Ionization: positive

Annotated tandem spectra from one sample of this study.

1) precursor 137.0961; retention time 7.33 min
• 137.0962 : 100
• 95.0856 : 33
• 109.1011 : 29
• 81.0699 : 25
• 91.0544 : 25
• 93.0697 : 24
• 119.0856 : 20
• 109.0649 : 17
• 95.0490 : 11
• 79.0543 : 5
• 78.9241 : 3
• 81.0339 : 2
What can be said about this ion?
Fragment formulas: 119.0856 C9H11+, 109.1011 C8H13+, 95.0856 C7H11+, 93.0697 C7H9+, 91.0544 C7H7+, 81.0699 C6H9+. Ion formula C9H13O+; adduct and structure open. Estimated probability 1.00.

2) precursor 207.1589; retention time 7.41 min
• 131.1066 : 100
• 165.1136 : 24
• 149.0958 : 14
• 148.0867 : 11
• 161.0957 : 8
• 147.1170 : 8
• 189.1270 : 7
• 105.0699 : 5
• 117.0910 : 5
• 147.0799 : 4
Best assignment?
Main product ions: 131.1066 C7H15O2+, 117.0910 C6H13O2+, 105.0699 C8H9+. Ion C10H23O4+, likely [M+H]+ of C10H22O4; structure open. Class: Organooxygen compounds. Estimated probability 0.92.

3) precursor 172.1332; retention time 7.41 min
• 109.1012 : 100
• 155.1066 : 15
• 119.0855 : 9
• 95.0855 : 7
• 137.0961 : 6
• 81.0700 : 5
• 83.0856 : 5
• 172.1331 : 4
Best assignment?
Fragment formulas: 155.1066 C9H15O2+, 109.1012 C8H13+. Ion formula C9H18NO2+; adduct and structure open. Estimated probability 1.00.

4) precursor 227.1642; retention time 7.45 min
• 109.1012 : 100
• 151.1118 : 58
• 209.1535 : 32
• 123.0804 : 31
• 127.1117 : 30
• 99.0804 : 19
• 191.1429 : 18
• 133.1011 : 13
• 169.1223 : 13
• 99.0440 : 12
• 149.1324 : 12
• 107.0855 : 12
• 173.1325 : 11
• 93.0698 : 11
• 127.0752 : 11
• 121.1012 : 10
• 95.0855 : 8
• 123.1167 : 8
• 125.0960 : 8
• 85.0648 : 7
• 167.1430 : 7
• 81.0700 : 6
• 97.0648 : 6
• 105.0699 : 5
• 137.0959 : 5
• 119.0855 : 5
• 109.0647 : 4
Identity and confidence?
Fragment formulas: 209.1535 C13H21O2+, 191.1429 C13H19O+, 151.1118 C10H15O+, 127.1117 C8H15O+, 123.0804 C8H11O+, 109.1012 C8H13+. Level 3: related to the [M+H]+ ion of 7-methylidene-10-oxo-4-propan-2-ylundec-5-enoic acid, C=C(C=CC(CCC(=O)O)C(C)C)CCC(C)=O, with -C2H2 (-26.0157 Da). That gives C13H22O3 ([M+H]+). Treat the relationship as a lead only.

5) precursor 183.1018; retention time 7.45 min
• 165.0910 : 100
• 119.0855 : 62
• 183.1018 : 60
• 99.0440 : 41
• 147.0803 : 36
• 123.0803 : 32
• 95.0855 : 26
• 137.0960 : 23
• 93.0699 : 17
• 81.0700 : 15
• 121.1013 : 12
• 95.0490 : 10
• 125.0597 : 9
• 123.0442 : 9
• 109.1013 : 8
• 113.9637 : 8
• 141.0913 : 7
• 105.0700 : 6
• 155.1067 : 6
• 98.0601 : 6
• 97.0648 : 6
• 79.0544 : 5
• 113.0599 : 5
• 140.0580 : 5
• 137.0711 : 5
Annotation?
Fragment formulas: 165.0910 C10H13O2+, 147.0803 C10H11O+, 119.0855 C9H11+, 99.0440 C5H7O2+. Level 3: related to the [M+H]+ ion of Loliolide, CC1(C)CC(O)CC2(C)OC(=O)C=C12, with -CH2 (-14.0157 Da). Likely C10H14O3, observed as [M+H]+. The formula is firmer than the structure.

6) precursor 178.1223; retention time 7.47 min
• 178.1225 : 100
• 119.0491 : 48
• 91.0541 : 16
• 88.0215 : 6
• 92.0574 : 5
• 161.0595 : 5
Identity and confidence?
Main product ions: 119.0491 C8H7O+, 91.0541 C7H7+. Ion formula C11H16NO+; adduct and structure open. Estimated probability 1.00.

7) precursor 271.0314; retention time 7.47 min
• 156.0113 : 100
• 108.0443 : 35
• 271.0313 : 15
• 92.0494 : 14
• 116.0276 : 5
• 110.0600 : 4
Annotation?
Peaks explained: 156.0113 C6H6NO2S+, 108.0443 C6H6NO+, 92.0494 C6H6N+. sulfamethizole, C9H10N4O2S2, [M+H]+, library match (level 2). SMILES Cc1nnc(NS(=O)(=O)c2ccc(N)cc2)s1. Belongs to Benzenoids / Benzene and substituted derivatives.

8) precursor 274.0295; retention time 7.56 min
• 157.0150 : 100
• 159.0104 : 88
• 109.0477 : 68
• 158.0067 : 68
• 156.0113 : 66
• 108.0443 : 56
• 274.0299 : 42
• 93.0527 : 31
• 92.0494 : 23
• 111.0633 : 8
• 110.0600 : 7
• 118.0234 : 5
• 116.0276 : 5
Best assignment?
No annotation.

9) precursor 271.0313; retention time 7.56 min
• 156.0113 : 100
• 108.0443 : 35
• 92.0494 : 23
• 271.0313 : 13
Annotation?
Assigned ions: 156.0113 C6H6NO2S+, 108.0443 C6H6NO+, 92.0494 C6H6N+. Level 2: sulfamethizole | C9H10N4O2S2 | [M+H]+ | Cc1nnc(NS(=O)(=O)c2ccc(N)cc2)s1. (Benzene and substituted derivatives)

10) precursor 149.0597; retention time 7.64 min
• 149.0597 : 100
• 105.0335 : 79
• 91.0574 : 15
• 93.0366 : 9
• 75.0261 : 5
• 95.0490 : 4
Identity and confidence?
Assigned ions: 105.0335 C7H5O+, 95.0490 C6H7O+. Ion C9H9O2+, likely [M+H]+ of C9H8O2; structure open. Estimated probability 0.96.
Structure candidates for C9H8O2 [M+H]+, most likely first: 39% Cinnamic acid, O=C(O)C=Cc1ccccc1; 14% Vinyl benzoate, C=COC(=O)c1ccccc1; 8% 2-(cyclohexa-1,3-dien-5-yn-1-yloxymethyl)oxirane, c1cccc(OCC2CO2)c#1; 39% none of these

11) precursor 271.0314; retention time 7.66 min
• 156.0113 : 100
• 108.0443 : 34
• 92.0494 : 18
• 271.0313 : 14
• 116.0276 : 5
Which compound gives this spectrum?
Fragments: 156.0113 C6H6NO2S+, 116.0276 C3H6N3S+, 108.0443 C6H6NO+, 92.0494 C6H6N+. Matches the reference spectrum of sulfamethizole. Formula C9H10N4O2S2, ion [M+H]+, structure Cc1nnc(NS(=O)(=O)c2ccc(N)cc2)s1. (Benzenoids > Benzene and substituted derivatives)

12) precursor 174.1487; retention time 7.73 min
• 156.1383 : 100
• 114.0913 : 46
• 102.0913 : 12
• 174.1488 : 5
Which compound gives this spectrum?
Assigned ions: 156.1383 C9H18NO+, 114.0913 C6H12NO+, 102.0913 C5H12NO+. Ion C9H20NO2+, likely [M+H]+ of C9H19NO2; structure open. Estimated probability 0.97.
Structure candidates for C9H19NO2 [M+H]+, most likely first: 9% CCCCN(C=O)CCC(C)O (in silico); 3% CCCCN(C=O)CCCCO (in silico); 88% none of these

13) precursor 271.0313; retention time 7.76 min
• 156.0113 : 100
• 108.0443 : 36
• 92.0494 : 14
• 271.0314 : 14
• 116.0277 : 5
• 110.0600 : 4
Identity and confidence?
Peaks explained: 156.0113 C6H6NO2S+, 116.0277 C3H6N3S+, 110.0600 C6H8NO+, 108.0443 C6H6NO+, 92.0494 C6H6N+. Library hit: sulfamethizole; C9H10N4O2S2; [M+H]+; Cc1nnc(NS(=O)(=O)c2ccc(N)cc2)s1. Class: Benzenoids > Benzene and substituted derivatives.

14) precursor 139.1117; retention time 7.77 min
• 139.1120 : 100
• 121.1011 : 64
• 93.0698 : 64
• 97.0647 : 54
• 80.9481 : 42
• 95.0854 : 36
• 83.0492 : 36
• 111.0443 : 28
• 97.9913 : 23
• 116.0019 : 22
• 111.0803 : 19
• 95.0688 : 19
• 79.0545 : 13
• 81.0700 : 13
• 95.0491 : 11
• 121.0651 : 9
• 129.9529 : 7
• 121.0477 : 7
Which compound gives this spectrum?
Fragment formulas: 121.1011 C9H13+, 97.0647 C6H9O+, 93.0698 C7H9+. Ion formula C9H15O+; adduct and structure open. Estimated probability 1.00.

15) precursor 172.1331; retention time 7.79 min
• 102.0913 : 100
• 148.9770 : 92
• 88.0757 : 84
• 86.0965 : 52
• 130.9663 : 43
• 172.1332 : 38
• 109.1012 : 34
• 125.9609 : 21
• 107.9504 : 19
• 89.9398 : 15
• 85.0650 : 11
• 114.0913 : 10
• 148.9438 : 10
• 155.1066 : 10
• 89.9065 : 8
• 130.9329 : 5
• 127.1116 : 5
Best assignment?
Fragment formulas: 155.1066 C9H15O2+, 109.1012 C8H13+, 85.0650 C5H9O+. Ion formula C9H18NO2+; adduct and structure open. Estimated probability 1.00.

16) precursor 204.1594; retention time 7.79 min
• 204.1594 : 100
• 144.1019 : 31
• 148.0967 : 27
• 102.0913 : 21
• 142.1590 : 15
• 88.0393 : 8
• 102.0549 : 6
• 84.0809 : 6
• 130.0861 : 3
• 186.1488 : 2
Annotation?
Fragment formulas: 148.0967 C6H14NO3+, 144.1019 C7H14NO2+, 142.1590 C9H20N+, 102.0913 C5H12NO+. Ion formula C10H22NO3+; adduct and structure open. Class: Carboxylic acids and derivatives. Estimated probability 1.00.

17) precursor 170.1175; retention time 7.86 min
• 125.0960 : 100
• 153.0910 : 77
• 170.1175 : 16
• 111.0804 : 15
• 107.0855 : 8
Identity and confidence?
Fragments: 153.0910 C9H13O2+, 125.0960 C8H13O+. Ion formula C9H16NO2+; adduct and structure open. Estimated probability 0.99.

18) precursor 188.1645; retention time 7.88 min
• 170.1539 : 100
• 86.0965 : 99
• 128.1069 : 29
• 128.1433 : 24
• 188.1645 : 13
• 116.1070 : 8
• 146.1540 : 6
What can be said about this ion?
Assigned ions: 170.1539 C10H20NO+, 128.1433 C8H18N+, 128.1069 C7H14NO+, 86.0965 C5H12N+. Ion C10H22NO2+, likely [M+H]+ of C10H21NO2; structure open. Class: Carboxylic acids and derivatives. Estimated probability 0.99.
Structure candidates for C10H21NO2 [M+H]+, most likely first: 21% CCCCN(CCC(C)O)C(C)=O (in silico); 79% none of these

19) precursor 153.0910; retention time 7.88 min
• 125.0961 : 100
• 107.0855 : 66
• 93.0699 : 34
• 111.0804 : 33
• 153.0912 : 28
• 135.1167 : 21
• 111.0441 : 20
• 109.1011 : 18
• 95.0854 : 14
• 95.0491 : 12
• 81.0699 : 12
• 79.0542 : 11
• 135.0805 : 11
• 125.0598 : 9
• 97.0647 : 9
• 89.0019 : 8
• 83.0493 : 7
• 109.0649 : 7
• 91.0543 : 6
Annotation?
Fragment formulas: 125.0961 C8H13O+, 111.0804 C7H11O+, 107.0855 C8H11+, 93.0699 C7H9+. Ion formula C9H13O2+; adduct and structure open. Estimated probability 1.00. Co-elutes with 17, which gives this ion as a fragment: possibly formed in the source.

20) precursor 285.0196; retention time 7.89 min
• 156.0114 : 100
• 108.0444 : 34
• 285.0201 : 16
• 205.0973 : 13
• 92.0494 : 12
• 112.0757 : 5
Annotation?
Fragments: 156.0114 C6H6NO2S+, 108.0444 C6H6NO+, 92.0494 C6H6N+. Level 2: Sulfachloropyridazine | C10H9ClN4O2S | [M+H]+ | Nc1ccc(S(=O)(=O)Nc2ccc(Cl)nn2)cc1. Belongs to Benzene and substituted derivatives.

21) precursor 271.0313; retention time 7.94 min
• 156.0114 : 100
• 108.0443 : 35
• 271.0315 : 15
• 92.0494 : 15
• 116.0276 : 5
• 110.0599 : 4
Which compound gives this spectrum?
Peaks explained: 156.0114 C6H6NO2S+, 116.0276 C3H6N3S+, 110.0599 C6H8NO+, 108.0443 C6H6NO+, 92.0494 C6H6N+. [M+H]+, C9H10N4O2S2, Cc1nnc(NS(=O)(=O)c2ccc(N)cc2)s1, sulfamethizole [level 2]. (Benzenoids / Benzene and substituted derivatives)

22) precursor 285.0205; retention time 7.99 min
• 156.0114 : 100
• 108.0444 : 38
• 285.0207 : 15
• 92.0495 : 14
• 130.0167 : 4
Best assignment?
Peaks explained: 156.0114 C6H6NO2S+, 130.0167 C4H5ClN3+, 108.0444 C6H6NO+, 92.0495 C6H6N+. Putatively Sulfachloropyridazine (C10H9ClN4O2S, [M+H]+): Nc1ccc(S(=O)(=O)Nc2ccc(Cl)nn2)cc1. Compound class: Benzene and substituted derivatives.
